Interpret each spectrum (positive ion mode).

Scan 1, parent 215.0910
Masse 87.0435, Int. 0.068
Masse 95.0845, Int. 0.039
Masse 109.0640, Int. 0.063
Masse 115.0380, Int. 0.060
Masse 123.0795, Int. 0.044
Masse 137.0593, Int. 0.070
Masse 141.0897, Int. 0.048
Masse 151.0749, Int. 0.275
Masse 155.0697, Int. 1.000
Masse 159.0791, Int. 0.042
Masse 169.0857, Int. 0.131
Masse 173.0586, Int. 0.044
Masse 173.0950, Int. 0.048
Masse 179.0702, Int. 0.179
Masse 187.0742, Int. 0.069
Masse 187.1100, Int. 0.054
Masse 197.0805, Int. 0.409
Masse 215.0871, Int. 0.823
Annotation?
No annotation. Elutes at 130 s.

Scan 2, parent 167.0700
Masse 93.0693, Int. 0.056 [C7H9+ (C2H2O3 lost)]
Masse 95.0852, Int. 0.014 [C7H11+ (C2O3 lost)]
Masse 97.0643, Int. 0.026 [C6H9O+ (C3H2O2 lost)]
Masse 107.0489, Int. 0.049 [C7H7O+ (C2H4O2 lost)]
Masse 107.0853, Int. 0.036
Masse 109.0643, Int. 0.018 [C7H9O+ (C2H2O2 lost)]
Masse 111.0799, Int. 0.024 [C7H11O+ (C2O2 lost)]
Masse 121.0643, Int. 0.215 [C8H9O+ (CH2O2 lost)]
Masse 121.1006, Int. 0.028
Masse 123.0435, Int. 0.027 [C7H7O2+ (C2H4O lost)]
Masse 123.0799, Int. 0.027
Masse 125.0593, Int. 0.082 [C7H9O2+ (C2H2O lost)]
Masse 125.0954, Int. 0.016
Masse 139.0749, Int. 0.161 [C8H11O2+ (CO lost)]
Masse 149.0593, Int. 0.119 [C9H9O2+ (H2O lost)]
Masse 149.0958, Int. 0.041
Masse 165.0692, Int. 0.017
Masse 167.0706, Int. 1.000 [C9H11O3+ (precursor)]
Identity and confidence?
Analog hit: 3,4-dihydroxyphenylglycol | OCC(O)c1ccc(O)c(O)c1 | [M+H-H2O]+ | delta +14.0157 | +CH2. That gives C9H11O3+. Likely change: one more CH2 (methylated form or homolog). The formula is firmer than the structure. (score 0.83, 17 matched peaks). Elutes at 131 s.

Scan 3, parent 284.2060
Masse 89.0593, Int. 0.369 [C4H9O2+]
Masse 107.0699, Int. 0.034
Masse 133.0855, Int. 0.632 [C6H13O3+]
Masse 151.0961, Int. 0.085 [C6H15O4+]
Masse 177.1117, Int. 0.123
Masse 195.1222, Int. 0.066 [C8H19O5+ (C4H11NO lost)]
Masse 239.1483, Int. 1.000 [C10H23O6+ (C2H7N lost)]
What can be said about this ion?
Likely formula C12H26O6 ([M+NH4]+, ion C12H30NO6+). Likely class: Organooxygen compounds. Elutes at 133 s.
Ranked candidates for C12H26O6 [M+NH4]+: 3,6,9,12,15-Pentaoxaheptadecan-1-ol, CCOCCOCCOCCOCCOCCO, p=52% | other, p=48%

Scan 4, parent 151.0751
Masse 79.0537, Int. 0.011 [C6H7+ (C3H4O2 lost)]
Masse 81.0694, Int. 0.014 [C6H9+ (C3H2O2 lost)]
Masse 91.0538, Int. 0.020 [C7H7+ (C2H4O2 lost)]
Masse 92.0571, Int. 0.025
Masse 95.0490, Int. 0.009 [C6H7O+ (C3H4O lost)]
Masse 95.0850, Int. 0.049 [C7H11+ (C2O2 lost)]
Masse 105.0693, Int. 0.113 [C8H9+ (CH2O2 lost)]
Masse 107.0851, Int. 0.023 [C8H11+ (CO2 lost)]
Masse 109.0642, Int. 0.064 [C7H9O+ (C2H2O lost)]
Masse 109.1009, Int. 0.008
Masse 119.0847, Int. 0.007
Masse 120.0884, Int. 0.048
Masse 123.0434, Int. 0.014 [C7H7O2+ (C2H4 lost)]
Masse 123.0799, Int. 0.110 [C8H11O+ (CO lost)]
Masse 127.0536, Int. 0.006
Masse 133.0643, Int. 0.166 [C9H9O+ (H2O lost)]
Masse 145.0645, Int. 0.014
Masse 151.0748, Int. 1.000 [C9H11O2+ (precursor)]
What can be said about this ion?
Ion formula C9H11O2+; adduct and structure open. Elutes at 138 s.

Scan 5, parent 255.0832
Masse 121.0999, Int. 0.010
Masse 125.0206, Int. 0.019 [C4H6NaO3+]
Masse 137.0587, Int. 0.009 [C8H9O2+]
Masse 151.0361, Int. 0.009 [C6H8NaO3+]
Masse 163.0745, Int. 0.012 [C10H11O2+ (H5NaO4 lost)]
Masse 167.0684, Int. 0.013
Masse 181.0465, Int. 0.011 [C7H10NaO4+ (C3H6O2 lost)]
Masse 191.0706, Int. 0.016
Masse 193.0830, Int. 0.056 [C9H14NaO3+ (CH2O3 lost)]
Masse 195.0643, Int. 0.018 [C10H11O4+ (H5NaO2 lost)]
Masse 209.0793, Int. 0.041
Masse 209.1162, Int. 0.011
Masse 211.0567, Int. 0.010 [C8H12NaO5+ (C2H4O lost)]
Masse 219.0642, Int. 0.013
Masse 219.1008, Int. 0.010
Masse 223.0571, Int. 0.011 [C9H12NaO5+ (CH4O lost)]
Masse 237.0727, Int. 0.208 [C10H14NaO5+ (H2O lost)]
Masse 255.0831, Int. 1.000 [C10H16NaO6+ (precursor)]
What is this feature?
Likely formula C10H16O6 ([M+Na]+, ion C10H16NaO6+). Elutes at 139 s.

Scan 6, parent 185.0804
Masse 71.0493, Int. 0.038
Masse 97.0643, Int. 0.177 [C6H9O+ (C3H4O3 lost)]
Masse 111.0440, Int. 0.047 [C6H7O2+ (C3H6O2 lost)]
Masse 111.0804, Int. 0.037
Masse 115.0387, Int. 0.056 [C5H7O3+ (C4H6O lost)]
Masse 121.0640, Int. 0.071 [C8H9O+ (CH2O2 + H2O lost)]
Masse 123.0806, Int. 0.041 [C8H11O+ (CH2O3 lost)]
Masse 125.0593, Int. 1.000 [C7H9O2+ (C2H4O2 lost)]
Masse 127.0385, Int. 0.098 [C6H7O3+ (C3H6O lost)]
Masse 129.0696, Int. 0.045
Masse 139.0748, Int. 0.222 [C8H11O2+ (CH2O2 lost)]
Masse 143.0700, Int. 0.055 [C7H11O3+ (C2H2O lost)]
Masse 149.0598, Int. 0.062 [C9H9O2+ (2 H2O lost)]
Masse 157.0642, Int. 0.052
Masse 157.1006, Int. 0.049
Masse 167.0697, Int. 0.512 [C9H11O3+ (H2O lost)]
Masse 167.1071, Int. 0.042
Masse 185.0808, Int. 0.650 [C9H13O4+ (precursor)]
Annotation?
Ion formula C9H13O4+; adduct and structure open. Elutes at 145 s.

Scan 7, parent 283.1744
Masse 87.0434, Int. 0.023 [C4H7O2+]
Masse 89.0592, Int. 1.000 [C4H9O2+ (piece *CCOCCO)]
Masse 107.0697, Int. 0.069
Masse 133.0854, Int. 0.778 [C6H13O3+ (piece *CCOCCOCCO)]
Masse 151.0957, Int. 0.024 [C6H15O4+ (piece *OCCOCCOCCO)]
Masse 177.1115, Int. 0.136 [C8H17O4+ (piece *CCOCCOCCOCCO)]
Masse 181.0470, Int. 0.028
Masse 193.0835, Int. 0.032
Masse 195.1225, Int. 0.036 [C8H19O5+ (piece *OCCOCCOCCOCCO)]
Masse 221.1153, Int. 0.021
Masse 237.0731, Int. 0.040
Masse 239.0885, Int. 0.038
Masse 239.1477, Int. 0.045 [C10H23O6+ (C2H4O lost)]
Masse 251.0519, Int. 0.018
Masse 265.0674, Int. 0.084
Masse 265.1043, Int. 0.105
Masse 265.1583, Int. 0.017
Masse 283.1743, Int. 0.092 [C12H27O7+ (precursor)]
Which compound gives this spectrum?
Putatively Hexaethylene glycol (C12H26O7, [M+H]+): OCCOCCOCCOCCOCCOCCO. (Organooxygen compounds). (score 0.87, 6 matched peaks). Elutes at 148 s.

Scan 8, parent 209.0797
Masse 107.0487, Int. 0.010 [C7H7O+]
Masse 107.0851, Int. 0.013 [C8H11+]
Masse 109.0641, Int. 0.009
Masse 111.0437, Int. 0.013 [C6H7O2+ (C5H6O2 lost)]
Masse 121.0644, Int. 0.109 [C8H9O+ (C3H4O3 lost)]
Masse 135.0801, Int. 0.207 [C9H11O+ (C2H2O3 lost)]
Masse 149.0593, Int. 0.245 [C9H9O2+ (C2H4O2 lost)]
Masse 149.0955, Int. 0.020
Masse 151.0750, Int. 0.010 [C9H11O2+ (C2H2O2 lost)]
Masse 153.0903, Int. 0.012 [C9H13O2+ (C2O2 lost)]
Masse 163.0749, Int. 0.215 [C10H11O2+ (CH2O2 lost)]
Masse 163.1109, Int. 0.014
Masse 167.0698, Int. 0.189 [C9H11O3+ (C2H2O lost)]
Masse 181.0855, Int. 0.109 [C10H13O3+ (CO lost)]
Masse 191.0346, Int. 0.011
Masse 191.0698, Int. 0.061 [C11H11O3+ (H2O lost)]
Masse 191.1058, Int. 0.024
Masse 209.0800, Int. 1.000 [C11H13O4+ (precursor)]
Identity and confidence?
Ion formula C11H13O4+; adduct and structure open. Elutes at 168 s.

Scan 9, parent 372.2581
Masse 62.9992, Int. 0.013
Masse 87.0437, Int. 0.020
Masse 89.0592, Int. 0.689 [C4H9O2+]
Masse 103.0386, Int. 0.018
Masse 107.0697, Int. 0.051 [C4H11O3+]
Masse 130.0854, Int. 0.021
Masse 131.0695, Int. 0.018
Masse 133.0854, Int. 1.000 [C6H13O3+]
Masse 151.0963, Int. 0.025
Masse 164.0459, Int. 0.013
Masse 177.1116, Int. 0.252 [C8H17O4+]
Masse 195.1226, Int. 0.021
Masse 197.8417, Int. 0.011
Masse 221.1382, Int. 0.037
Masse 239.1479, Int. 0.067 [C10H23O6+]
Masse 283.1745, Int. 0.070 [C12H27O7+ (C4H11NO lost)]
Masse 327.2000, Int. 0.381 [C14H31O8+ (C2H7N lost)]
Masse 354.1251, Int. 0.020
What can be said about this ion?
Likely formula C16H34O8 ([M+NH4]+, ion C16H38NO8+). Likely class: Organooxygen compounds. Elutes at 171 s.
Ranked candidates for C16H34O8 [M+NH4]+: CCOCCOCCOCCOCCOCCOCCOCCO, p=20% | other, p=80%

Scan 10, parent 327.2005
Masse 87.0437, Int. 0.022
Masse 89.0592, Int. 1.000 [C4H9O2+]
Masse 107.0698, Int. 0.079 [C4H11O3+]
Masse 130.0856, Int. 0.022
Masse 133.0855, Int. 0.913 [C6H13O3+]
Masse 149.1166, Int. 0.016
Masse 151.0962, Int. 0.023
Masse 177.1116, Int. 0.161 [C8H17O4+]
Masse 179.0679, Int. 0.016
Masse 195.1223, Int. 0.018
Masse 209.0788, Int. 0.018
Masse 239.1478, Int. 0.024
Masse 265.1042, Int. 0.033
Masse 281.1000, Int. 0.020
Masse 283.1738, Int. 0.034
Masse 295.0782, Int. 0.027
Masse 309.0963, Int. 0.083
Masse 309.1316, Int. 0.034
Identity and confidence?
Ion formula C14H31O8+; adduct and structure open. Elutes at 176 s.

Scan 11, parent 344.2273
Masse 87.0437, Int. 0.022
Masse 89.0593, Int. 0.773 [C4H9O2+ (piece *CCOCCO)]
Masse 107.0698, Int. 0.073 [C4H11O3+ (piece *OCCOCCO)]
Masse 130.0861, Int. 0.010
Masse 131.0697, Int. 0.018
Masse 133.0855, Int. 1.000 [C6H13O3+ (piece *CCOCCOCCO)]
Masse 149.1163, Int. 0.014
Masse 151.0956, Int. 0.026
Masse 177.1116, Int. 0.258 [C8H17O4+ (piece *CCOCCOCCOCCO)]
Masse 195.1220, Int. 0.021
Masse 221.1378, Int. 0.027
Masse 239.1481, Int. 0.059 [C10H23O6+ (piece *OCCOCCOCCOCCOCCO)]
Masse 283.1743, Int. 0.065 [C12H27O7+ (piece *OCCOCCOCCOCCOCCOCCO)]
Masse 327.2006, Int. 0.251 [C14H31O8+ (NH3 lost)]
Annotation?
heptaethylene glycol, OCCOCCOCCOCCOCCOCCOCCO; C14H30O8, [M+NH4]+. No standard was run. Likely class: Organooxygen compounds. Elutes at 177 s.
Ranked candidates for C14H30O8 [M+NH4]+: heptaethylene glycol, OCCOCCOCCOCCOCCOCCOCCO, p=96% | other, p=4%

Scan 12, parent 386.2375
Masse 87.0435, Int. 0.223 [C4H7O2+]
Masse 89.0592, Int. 0.634 [C4H9O2+]
Masse 103.0384, Int. 1.000 [C4H7O3+]
Masse 107.0694, Int. 0.161 [C4H11O3+]
Masse 131.0694, Int. 0.240 [C6H11O3+]
Masse 133.0854, Int. 0.898 [C6H13O3+]
Masse 147.0646, Int. 0.258 [C6H11O4+]
Masse 163.0953, Int. 0.092 [C7H15O4+]
Masse 175.0954, Int. 0.191 [C8H15O4+]
Masse 177.1115, Int. 0.236 [C8H17O4+]
Masse 191.0900, Int. 0.085 [C8H15O5+]
Masse 207.1222, Int. 0.158 [C9H19O5+]
Masse 209.1366, Int. 0.061 [C9H21O5+]
Masse 219.1202, Int. 0.049
Masse 221.1376, Int. 0.049 [C10H21O5+]
Masse 235.1161, Int. 0.116
Masse 295.1728, Int. 0.108 [C13H27O7+ (C3H9NO2 lost)]
Masse 341.1787, Int. 0.341 [C14H29O9+ (C2H7N lost)]
Best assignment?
Likely formula C16H32O9 ([M+NH4]+, ion C16H36NO9+). Elutes at 181 s.
Ranked candidates for C16H32O9 [M+NH4]+: CCOC(=O)COCCOCCOCCOCCOCCOCCO, p=14% | other, p=86%

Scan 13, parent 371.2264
Masse 73.0643, Int. 0.011
Masse 87.0436, Int. 0.042 [C4H7O2+]
Masse 89.0592, Int. 1.000 [C4H9O2+]
Masse 107.0698, Int. 0.090 [C4H11O3+]
Masse 130.0858, Int. 0.022
Masse 131.0697, Int. 0.016
Masse 133.0855, Int. 0.897 [C6H13O3+]
Masse 149.1168, Int. 0.015
Masse 151.0961, Int. 0.018
Masse 177.1116, Int. 0.152 [C8H17O4+]
Masse 239.1483, Int. 0.015
Masse 327.2013, Int. 0.012
Masse 353.1230, Int. 0.025
What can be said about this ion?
Ion formula C16H35O9+; adduct and structure open. Likely class: Organooxygen compounds. Elutes at 194 s.

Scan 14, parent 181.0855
Masse 93.0693, Int. 0.055 [C7H9+ (C3H4O3 lost)]
Masse 95.0485, Int. 0.016
Masse 99.0435, Int. 0.014
Masse 107.0850, Int. 0.110 [C8H11+ (C2H2O3 lost)]
Masse 111.0799, Int. 0.040 [C7H11O+ (C3H2O2 lost)]
Masse 113.0592, Int. 0.030 [C6H9O2+ (C4H4O lost)]
Masse 117.0693, Int. 0.020 [C9H9+ (CH2O2 + H2O lost)]
Masse 121.0643, Int. 0.154 [C8H9O+ (C2H4O2 lost)]
Masse 121.1007, Int. 0.031
Masse 135.0799, Int. 0.422 [C9H11O+ (CH2O2 lost)]
Masse 137.0591, Int. 0.017 [C8H9O2+ (C2H4O lost)]
Masse 137.0956, Int. 0.017
Masse 139.0749, Int. 0.056 [C8H11O2+ (C2H2O lost)]
Masse 145.0644, Int. 0.015
Masse 153.0905, Int. 0.162 [C9H13O2+ (CO lost)]
Masse 163.0748, Int. 0.210 [C10H11O2+ (H2O lost)]
Masse 163.1109, Int. 0.024
Masse 181.0855, Int. 1.000 [C10H13O3+ (precursor)]
Which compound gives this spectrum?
Ion formula C10H13O3+; adduct and structure open. Elutes at 194 s.

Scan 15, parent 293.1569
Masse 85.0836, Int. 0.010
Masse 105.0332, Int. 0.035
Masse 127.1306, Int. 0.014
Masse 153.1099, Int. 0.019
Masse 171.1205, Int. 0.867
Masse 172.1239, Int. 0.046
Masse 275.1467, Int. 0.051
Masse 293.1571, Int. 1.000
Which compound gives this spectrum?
Unassigned. Elutes at 200 s.

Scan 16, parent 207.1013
Masse 119.0852, Int. 0.043 [C9H11+ (C3H4O3 lost)]
Masse 121.0642, Int. 0.085 [C8H9O+ (C4H6O2 lost)]
Masse 133.1004, Int. 0.032 [C10H13+ (C2H2O3 lost)]
Masse 137.0592, Int. 0.024 [C8H9O2+ (C4H6O lost)]
Masse 147.0799, Int. 0.097 [C10H11O+ (C2H4O2 lost)]
Masse 147.1164, Int. 0.034
Masse 149.0592, Int. 0.102 [C9H9O2+ (C3H6O lost)]
Masse 151.0746, Int. 0.024 [C9H11O2+ (C3H4O lost)]
Masse 161.0594, Int. 0.029 [C10H9O2+ (C2H6O lost)]
Masse 161.0955, Int. 0.155 [C11H13O+ (CH2O2 lost)]
Masse 161.1320, Int. 0.025
Masse 165.0905, Int. 0.114 [C10H13O2+ (C2H2O lost)]
Masse 179.0697, Int. 0.046 [C10H11O3+ (C2H4 lost)]
Masse 179.1062, Int. 0.094 [C11H15O2+ (CO lost)]
Masse 189.0544, Int. 0.031
Masse 189.0904, Int. 0.130 [C12H13O2+ (H2O lost)]
Masse 189.1265, Int. 0.029
Masse 207.1004, Int. 1.000 [C12H15O3+ (precursor)]
Which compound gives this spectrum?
Ion formula C12H15O3+; adduct and structure open. Elutes at 206 s.

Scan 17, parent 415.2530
Masse 87.0436, Int. 0.054 [C4H7O2+]
Masse 89.0592, Int. 1.000 [C4H9O2+]
Masse 107.0698, Int. 0.085 [C4H11O3+]
Masse 130.0859, Int. 0.015
Masse 131.0698, Int. 0.024 [C6H11O3+]
Masse 133.0854, Int. 0.809 [C6H13O3+]
Masse 149.1164, Int. 0.012
Masse 151.0960, Int. 0.017
Masse 175.0960, Int. 0.011 [C8H15O4+]
Masse 177.1116, Int. 0.134 [C8H17O4+]
Masse 297.0576, Int. 0.018
Annotation?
C18H38O10, [M+H]+: Nonaethylene glycol or an isomer (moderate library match). OCCOCCOCCOCCOCCOCCOCCOCCOCCO. Class: Organic oxygen compounds > Organooxygen compounds. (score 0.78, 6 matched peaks). Elutes at 208 s.

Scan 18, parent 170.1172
Masse 79.0546, Int. 0.052 [C6H7+ (C3H9NO2 lost)]
Masse 83.0849, Int. 0.077 [C6H11+ (C3H5NO2 lost)]
Masse 93.0693, Int. 0.058 [C7H9+ (C2H7NO2 lost)]
Masse 97.1006, Int. 0.229 [C7H13+ (C2H3NO2 lost)]
Masse 107.0850, Int. 0.263 [C8H11+ (CH5NO2 lost)]
Masse 109.1013, Int. 0.051 [C8H13+ (CH3NO2 lost)]
Masse 110.0682, Int. 0.040
Masse 124.0829, Int. 0.058
Masse 124.1115, Int. 0.170 [C8H14N+ (CH2O2 lost)]
Masse 125.0956, Int. 0.413 [C8H13O+ (CH3NO lost)]
Masse 128.0792, Int. 0.037
Masse 135.0800, Int. 0.259 [C9H11O+ (H2O + NH3 lost)]
Masse 142.0942, Int. 0.038
Masse 142.1221, Int. 0.399 [C8H16NO+ (CO lost)]
Masse 152.0784, Int. 0.066
Masse 152.1064, Int. 0.141 [C9H14NO+ (H2O lost)]
Masse 153.0904, Int. 0.214 [C9H13O2+ (NH3 lost)]
Masse 170.1170, Int. 1.000 [C9H16NO2+ (precursor)]
What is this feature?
Ion formula C9H16NO2+; adduct and structure open. Elutes at 211 s.

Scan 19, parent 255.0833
Masse 127.0750, Int. 0.012
Masse 177.0905, Int. 0.014
Masse 191.1060, Int. 0.022
Masse 195.0621, Int. 1.000 [C8H12NaO4+ (C2H4O2 lost)]
Masse 209.1166, Int. 0.025
Masse 213.0723, Int. 0.012
Masse 219.1007, Int. 0.031
Masse 237.0751, Int. 0.010
Masse 237.1109, Int. 0.041
Masse 255.0829, Int. 0.307 [C10H16NaO6+ (precursor)]
Annotation?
Likely formula C10H16O6 ([M+Na]+, ion C10H16NaO6+). Elutes at 212 s.
Ranked candidates for C10H16O6 [M+Na]+: 4-acetyloxyoctanedioic acid, CC(=O)OC(CCCC(=O)O)CCC(=O)O, p=9% | 3-(2-acetyloxypropan-2-yl)pentanedioic acid, CC(=O)OC(C)(C)C(CC(=O)O)CC(=O)O, p=4% | other, p=87%

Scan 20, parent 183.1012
Masse 95.0850, Int. 0.026 [C7H11+ (C3H4O3 lost)]
Masse 99.0435, Int. 0.239 [C5H7O2+ (C5H8O lost)]
Masse 109.0644, Int. 0.015 [C7H9O+ (C3H6O2 lost)]
Masse 109.1007, Int. 0.014 [C8H13+ (C2H2O3 lost)]
Masse 119.0849, Int. 0.021 [C9H11+ (CH2O2 + H2O lost)]
Masse 123.0434, Int. 0.013 [C7H7O2+ (C3H8O lost)]
Masse 123.0799, Int. 0.113 [C8H11O+ (C2H4O2 lost)]
Masse 125.0593, Int. 0.020 [C7H9O2+ (C3H6O lost)]
Masse 127.0749, Int. 0.075 [C7H11O2+ (C3H4O lost)]
Masse 137.0591, Int. 0.023 [C8H9O2+ (C2H6O lost)]
Masse 137.0957, Int. 0.094 [C9H13O+ (CH2O2 lost)]
Masse 141.0905, Int. 0.289 [C8H13O2+ (C2H2O lost)]
Masse 147.0802, Int. 0.021 [C10H11O+ (2 H2O lost)]
Masse 155.0853, Int. 0.011
Masse 155.1061, Int. 0.153 [C9H15O2+ (CO lost)]
Masse 165.0553, Int. 0.013
Masse 165.0905, Int. 0.181 [C10H13O2+ (H2O lost)]
Masse 183.1013, Int. 1.000 [C10H15O3+ (precursor)]
What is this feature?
Ion formula C10H15O3+; adduct and structure open. Elutes at 213 s.

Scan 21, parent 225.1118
Masse 99.0434, Int. 0.040 [C5H7O2+]
Masse 109.0638, Int. 0.043 [C7H9O+]
Masse 111.0435, Int. 0.036 [C6H7O2+]
Masse 137.0955, Int. 0.053 [C9H13O+ (C3H4O3 lost)]
Masse 147.0797, Int. 0.072 [C10H11O+ (C2H6O3 lost)]
Masse 151.0748, Int. 0.052 [C9H11O2+ (C3H6O2 lost)]
Masse 161.0955, Int. 0.113 [C11H13O+ (CH2O2 + H2O lost)]
Masse 165.0548, Int. 0.039 [C9H9O3+ (C3H8O lost)]
Masse 165.0904, Int. 0.190 [C10H13O2+ (C2H4O2 lost)]
Masse 167.0697, Int. 0.046 [C9H11O3+ (C3H6O lost)]
Masse 179.0701, Int. 0.067 [C10H11O3+ (C2H6O lost)]
Masse 179.1059, Int. 0.212 [C11H15O2+ (CH2O2 lost)]
Masse 183.1007, Int. 0.047 [C10H15O3+ (C2H2O lost)]
Masse 189.0904, Int. 0.112 [C12H13O2+ (2 H2O lost)]
Masse 207.0650, Int. 0.041
Masse 207.1007, Int. 0.551 [C12H15O3+ (H2O lost)]
Masse 207.1364, Int. 0.057
Masse 225.1098, Int. 1.000 [C12H17O4+ (precursor)]
Identity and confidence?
Ion formula C12H17O4+; adduct and structure open. Elutes at 224 s.

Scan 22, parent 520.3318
Masse 73.0642, Int. 0.010 [C4H9O+]
Masse 87.0436, Int. 0.081 [C4H7O2+]
Masse 89.0592, Int. 0.862 [C4H9O2+ (piece *CCOCCO)]
Masse 107.0699, Int. 0.076
Masse 117.0907, Int. 0.012
Masse 130.0858, Int. 0.012
Masse 131.0698, Int. 0.048 [C6H11O3+]
Masse 133.0855, Int. 1.000 [C6H13O3+ (piece *CCOCCOCCO)]
Masse 149.1164, Int. 0.012
Masse 151.0960, Int. 0.020
Masse 175.0963, Int. 0.019 [C8H15O4+]
Masse 177.1116, Int. 0.230 [C8H17O4+ (piece *CCOCCOCCOCCO)]
Masse 221.1375, Int. 0.024 [C10H21O5+ (piece *CCOCCOCCOCCOCCO)]
Masse 239.1483, Int. 0.011
Masse 283.1737, Int. 0.011
What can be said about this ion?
C22H46O12, seen as [M+NH4]+. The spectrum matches undecaethylene glycol, OCCOCCOCCOCCOCCOCCOCCOCCOCCOCCOCCO (MSI level 2). (Organic oxygen compounds > Organooxygen compounds). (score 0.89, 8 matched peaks). Elutes at 231 s.

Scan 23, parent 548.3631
Masse 73.0644, Int. 0.018
Masse 73.9068, Int. 0.010
Masse 87.0435, Int. 0.103 [C4H7O2+]
Masse 89.0592, Int. 0.837 [C4H9O2+]
Masse 103.0385, Int. 0.013
Masse 107.0697, Int. 0.082 [C4H11O3+]
Masse 131.0692, Int. 0.038
Masse 133.0854, Int. 1.000 [C6H13O3+]
Masse 163.0269, Int. 0.022
Masse 175.0958, Int. 0.030
Masse 177.1118, Int. 0.201 [C8H17O4+]
Masse 221.1365, Int. 0.030
Masse 350.3629, Int. 0.013
Masse 353.9245, Int. 0.012
Masse 370.0099, Int. 0.012
Masse 419.7094, Int. 0.012
Masse 503.3019, Int. 0.013
Masse 507.4781, Int. 0.012
Which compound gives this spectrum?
Likely formula C24H50O12 ([M+NH4]+, ion C24H54NO12+). Likely class: Organooxygen compounds. Elutes at 231 s.
Ranked candidates for C24H50O12 [M+NH4]+: CCOCCOCCOCCOCCOCCOCCOCCOCCOCCOCCOCCO (in silico), p=13% | other, p=87%

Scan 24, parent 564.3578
Masse 73.0646, Int. 0.012 [C4H9O+]
Masse 87.0437, Int. 0.097 [C4H7O2+]
Masse 89.0592, Int. 0.951 [C4H9O2+]
Masse 107.0698, Int. 0.081
Masse 117.0904, Int. 0.017 [C6H13O2+]
Masse 130.0856, Int. 0.016
Masse 131.0700, Int. 0.048 [C6H11O3+]
Masse 133.0855, Int. 1.000 [C6H13O3+]
Masse 149.1167, Int. 0.016
Masse 151.0957, Int. 0.021
Masse 175.0960, Int. 0.028 [C8H15O4+]
Masse 177.1117, Int. 0.213 [C8H17O4+]
Masse 221.1375, Int. 0.025 [C10H21O5+]
Which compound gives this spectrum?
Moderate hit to dodecaethylene glycol, OCCOCCOCCOCCOCCOCCOCCOCCOCCOCCOCCOCCO; C24H50O13 as [M+NH4]+. The formula is firmer than the structure. Compound class: Organic oxygen compounds > Organooxygen compounds. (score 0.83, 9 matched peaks). Elutes at 239 s.

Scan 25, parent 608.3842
Masse 73.0644, Int. 0.018 [C4H9O+]
Masse 87.0436, Int. 0.119 [C4H7O2+]
Masse 89.0592, Int. 0.977 [C4H9O2+]
Masse 107.0698, Int. 0.076
Masse 117.0906, Int. 0.019 [C6H13O2+]
Masse 130.0858, Int. 0.015
Masse 131.0697, Int. 0.062
Masse 133.0854, Int. 1.000 [C6H13O3+]
Masse 149.1168, Int. 0.016
Masse 151.0961, Int. 0.016
Masse 175.0959, Int. 0.038
Masse 177.1115, Int. 0.216 [C8H17O4+]
Masse 221.1375, Int. 0.027 [C10H21O5+]
Masse 239.1494, Int. 0.010
Annotation?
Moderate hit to HO-PEG13-OH, OCCOCCOCCOCCOCCOCCOCCOCCOCCOCCOCCOCCOCCO; C26H54O14 as [M+NH4]+. The formula is firmer than the structure. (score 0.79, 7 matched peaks). Elutes at 248 s.

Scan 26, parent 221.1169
Masse 121.0644, Int. 0.101 [C8H9O+]
Masse 133.1006, Int. 0.034 [C10H13+ (C3H4O3 lost)]
Masse 147.0802, Int. 0.041 [C10H11O+ (C3H6O2 lost)]
Masse 149.0593, Int. 0.632 [C9H9O2+ (C4H8O lost)]
Masse 157.1011, Int. 0.031 [C12H13+ (CH2O2 + H2O lost)]
Masse 161.0957, Int. 0.071 [C11H13O+ (C2H4O2 lost)]
Masse 161.1322, Int. 0.024
Masse 163.0751, Int. 0.050 [C10H11O2+ (C3H6O lost)]
Masse 165.0906, Int. 0.075 [C10H13O2+ (C3H4O lost)]
Masse 175.0748, Int. 0.026 [C11H11O2+ (C2H6O lost)]
Masse 175.1113, Int. 0.146 [C12H15O+ (CH2O2 lost)]
Masse 179.1061, Int. 0.061 [C11H15O2+ (C2H2O lost)]
Masse 193.0857, Int. 0.029 [C11H13O3+ (C2H4 lost)]
Masse 193.1216, Int. 0.077 [C12H17O2+ (CO lost)]
Masse 203.0701, Int. 0.049
Masse 203.1061, Int. 0.138 [C13H15O2+ (H2O lost)]
Masse 203.1423, Int. 0.027
Masse 221.1161, Int. 1.000 [C13H17O3+ (precursor)]
What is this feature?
Ion formula C13H17O3+; adduct and structure open. Elutes at 254 s.

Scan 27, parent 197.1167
Masse 93.0694, Int. 0.015 [C7H9+]
Masse 99.0436, Int. 0.018 [C5H7O2+ (C6H10O lost)]
Masse 107.0851, Int. 0.048 [C8H11+ (C3H6O3 lost)]
Masse 113.0593, Int. 0.009 [C6H9O2+ (C5H8O lost)]
Masse 119.0851, Int. 0.021 [C9H11+ (C2H6O3 lost)]
Masse 123.0799, Int. 0.008 [C8H11O+ (C3H6O2 lost)]
Masse 133.1008, Int. 0.051 [C10H13+ (CH2O2 + H2O lost)]
Masse 135.1164, Int. 0.191 [C10H15+ (CH2O3 lost)]
Masse 137.0594, Int. 0.011 [C8H9O2+ (C3H8O lost)]
Masse 137.0957, Int. 0.042 [C9H13O+ (C2H4O2 lost)]
Masse 141.0907, Int. 0.009
Masse 151.0751, Int. 0.011 [C9H11O2+ (C2H6O lost)]
Masse 151.1113, Int. 0.056 [C10H15O+ (CH2O2 lost)]
Masse 155.1064, Int. 0.012
Masse 161.0956, Int. 0.090 [C11H13O+ (2 H2O lost)]
Masse 169.1218, Int. 0.032 [C10H17O2+ (CO lost)]
Masse 179.1062, Int. 0.546 [C11H15O2+ (H2O lost)]
Masse 197.1167, Int. 1.000 [C11H17O3+ (precursor)]
Best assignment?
C11H16O3, seen as [M+H]+. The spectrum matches Loliolide, CC1(C)CC(O)CC2(C)OC(=O)C=C12 (MSI level 2). (Benzofurans). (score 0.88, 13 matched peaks). Elutes at 257 s.

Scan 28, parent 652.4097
Masse 73.0644, Int. 0.012 [C4H9O+]
Masse 87.0436, Int. 0.158 [C4H7O2+]
Masse 89.0592, Int. 1.000 [C4H9O2+]
Masse 107.0696, Int. 0.080
Masse 107.9142, Int. 0.013
Masse 115.0744, Int. 0.015
Masse 117.0900, Int. 0.021 [C6H13O2+]
Masse 130.0853, Int. 0.018
Masse 131.0697, Int. 0.073 [C6H11O3+]
Masse 133.0854, Int. 0.957 [C6H13O3+]
Masse 151.0953, Int. 0.019
Masse 175.0954, Int. 0.035 [C8H15O4+]
Masse 177.1115, Int. 0.205 [C8H17O4+]
Masse 221.1372, Int. 0.020 [C10H21O5+]
What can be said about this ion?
C28H58O15, [M+NH4]+: HO-PEG14-OH or an isomer (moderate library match). OCCOCCOCCOCCOCCOCCOCCOCCOCCOCCOCCOCCOCCOCCO. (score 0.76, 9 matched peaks). Elutes at 257 s.

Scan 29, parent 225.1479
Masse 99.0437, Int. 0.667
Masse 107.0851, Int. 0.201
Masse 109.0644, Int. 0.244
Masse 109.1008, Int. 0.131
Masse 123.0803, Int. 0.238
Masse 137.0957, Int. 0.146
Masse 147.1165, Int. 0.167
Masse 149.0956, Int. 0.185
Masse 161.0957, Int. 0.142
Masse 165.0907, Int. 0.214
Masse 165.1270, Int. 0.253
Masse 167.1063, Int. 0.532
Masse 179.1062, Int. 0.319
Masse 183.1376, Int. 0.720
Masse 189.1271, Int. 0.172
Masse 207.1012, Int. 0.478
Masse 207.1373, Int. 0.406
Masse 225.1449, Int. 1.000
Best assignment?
Unknown. Elutes at 280 s.

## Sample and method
Source given for the study: environmental samples
MS platform: LTQ Orbitrap Elite
Sample metadata: material: sea spray aerosol on filter
Dataset: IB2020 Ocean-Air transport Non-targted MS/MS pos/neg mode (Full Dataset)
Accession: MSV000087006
